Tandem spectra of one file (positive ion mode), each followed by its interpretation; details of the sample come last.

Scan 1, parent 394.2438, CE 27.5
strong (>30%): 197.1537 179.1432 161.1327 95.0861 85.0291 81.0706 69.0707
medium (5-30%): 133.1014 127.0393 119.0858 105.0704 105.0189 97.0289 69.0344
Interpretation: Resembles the [M+NH4]+ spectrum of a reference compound (CC(=O)CCC1=C(C)C(OC2OC(CO)C(O)C(O)C2O)C(O)CC1(C)C, m/z 406.2435); the precursor differs by -C. Formula C18H32O8, [M+NH4]+. Treat the relationship as a lead only.
Annotated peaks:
- m/z 69.0344 C4H5O+
- m/z 69.0707 C5H9+
- m/z 81.0706 C6H9+
- m/z 85.0291 C4H5O2+
- m/z 95.0861 C7H11+
- m/z 97.0289 C5H5O2+
- m/z 105.0704 C8H9+
- m/z 119.0858 C9H11+
- m/z 133.1014 C10H13+
- m/z 161.1327 C12H17+
- m/z 179.1432 C12H19O+
- m/z 197.1537 C12H21O2+

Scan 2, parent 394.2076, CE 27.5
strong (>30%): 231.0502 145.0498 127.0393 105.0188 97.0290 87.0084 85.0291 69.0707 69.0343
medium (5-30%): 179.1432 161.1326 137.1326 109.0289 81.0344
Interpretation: C17H32NO9+; most likely C17H28O9 as [M+NH4]+. No structure assigned. (p = 0.98).
Candidates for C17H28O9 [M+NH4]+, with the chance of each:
- C=CCCCCCCOC1OC(COC(=O)CC(=O)O)C(O)C(O)C1O (in silico), p=14%
- none of these, p=86%
Annotated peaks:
- m/z 69.0343 C4H5O+
- m/z 69.0707 C5H9+
- m/z 81.0344 C5H5O+
- m/z 85.0291 C4H5O2+
- m/z 87.0084 C3H3O3+
- m/z 97.0290 C5H5O2+
- m/z 105.0188 C3H5O4+
- m/z 109.0289 C6H5O2+
- m/z 127.0393 C6H7O3+
- m/z 137.1326 C10H17+
- m/z 145.0498 C6H9O4+
- m/z 161.1326 C12H17+
- m/z 179.1432 C12H19O+

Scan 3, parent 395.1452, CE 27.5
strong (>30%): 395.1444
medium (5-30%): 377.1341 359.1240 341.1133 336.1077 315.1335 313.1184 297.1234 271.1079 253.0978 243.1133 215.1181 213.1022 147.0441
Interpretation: C18H23N2O8+; most likely C18H22N2O8 as [M+H]+. No structure assigned. (p = 0.89).
Annotated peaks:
- m/z 147.0441 C9H7O2+
- m/z 213.1022 C13H13N2O+
- m/z 215.1181 C13H15N2O+
- m/z 243.1133 C14H15N2O2+
- m/z 253.0978 C15H13N2O2+
- m/z 271.1079 C15H15N2O3+
- m/z 297.1234 C17H17N2O3+ (CH6O5 lost)
- m/z 313.1184 C17H17N2O4+ (CH6O4 lost)
- m/z 315.1335 C17H19N2O4+ (CH4O4 lost)
- m/z 336.1077 C16H18NO7+ (C2H5NO lost)
- m/z 341.1133 C18H17N2O5+ (3 H2O lost)
- m/z 359.1240 C18H19N2O6+ (2 H2O lost)
- m/z 377.1341 C18H21N2O7+ (H2O lost)
- m/z 395.1444 C18H23N2O8+ (precursor)

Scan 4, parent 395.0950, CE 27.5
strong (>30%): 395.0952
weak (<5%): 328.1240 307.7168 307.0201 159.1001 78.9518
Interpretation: No annotation.

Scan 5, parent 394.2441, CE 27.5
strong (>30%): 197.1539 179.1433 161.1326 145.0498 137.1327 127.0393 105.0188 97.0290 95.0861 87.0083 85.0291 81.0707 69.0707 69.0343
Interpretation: C18H36NO8+; most likely C18H32O8 as [M+NH4]+. No structure assigned. (p = 0.95).
Annotated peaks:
- m/z 69.0343 C4H5O+
- m/z 69.0707 C5H9+
- m/z 81.0707 C6H9+
- m/z 85.0291 C4H5O2+
- m/z 87.0083 C3H3O3+
- m/z 95.0861 C7H11+
- m/z 97.0290 C5H5O2+
- m/z 105.0188 C3H5O4+
- m/z 127.0393 C6H7O3+
- m/z 137.1327 C10H17+
- m/z 145.0498 C6H9O4+
- m/z 161.1326 C12H17+
- m/z 179.1433 C12H19O+
- m/z 197.1539 C12H21O2+

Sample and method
Species named by the depositors: Robinia pseudoacacia
MS platform: Q Exactive
Title: Reference metabolome of Robinia pseudoacacia, several tissues, redundant spectra removed
